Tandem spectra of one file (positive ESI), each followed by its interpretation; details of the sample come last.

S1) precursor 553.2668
peak_list = [(116.072,12,"C5H10NO2+"),(184.098,12),(229.157,21),(230.142,38),(307.169,100),(308.173,20),(309.184,60),(337.180,17),(355.190,34),(373.203,36),(392.197,31),(517.245,35,"C27H30FN8O2+ (loss of 2 H2O)"),(518.248,13),(535.258,16,"C27H32FN8O3+ (loss of H2O)")]
Best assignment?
Formula C27H33FN8O4 ([M+H]+), rings plus double bonds: 15. No structure assigned. RT 1.5 min.

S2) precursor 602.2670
peak_list = [(132.102,6,"C6H14NO2+"),(145.049,4,"C6H9O4+"),(210.113,14,"C11H16NO3+"),(230.139,14,"C11H20NO4+"),(248.149,6,"C11H22NO5+"),(258.135,34,"C12H20NO5+"),(259.136,5),(276.144,100,"C12H22NO6+"),(277.148,14),(359.125,21),(407.145,5),(438.198,41,"C18H32NO11+"),(439.201,8),(584.256,10,"C24H42NO15+ (loss of H2O)")]
What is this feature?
Likely formula C24H43NO16 ([M+H]+, ion C24H44NO16+). RT 0.5 min.

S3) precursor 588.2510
peak_list = [(118.086,6,"C5H12NO2+"),(130.087,4),(196.097,4),(196.133,3),(216.123,11,"C10H18NO4+"),(234.134,5,"C10H20NO5+"),(244.118,15,"C11H18NO5+"),(262.129,100,"C11H20NO6+"),(263.133,11),(339.156,18),(387.176,5),(424.183,23,"C17H30NO11+"),(425.186,4),(570.242,4,"C23H40NO15+ (loss of H2O)")]
What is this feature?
Likely formula C23H41NO16 ([M+H]+, ion C23H42NO16+). RT 0.4 min.

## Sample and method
Source: Homo sapiens
MS platform: maXis
Preparation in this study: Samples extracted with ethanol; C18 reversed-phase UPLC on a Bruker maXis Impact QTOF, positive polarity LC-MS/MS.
Clinical group: healthy late preterm infant
Material: feces
Method: C18 RP-UPLC maXis Impact positive mode
Keywords: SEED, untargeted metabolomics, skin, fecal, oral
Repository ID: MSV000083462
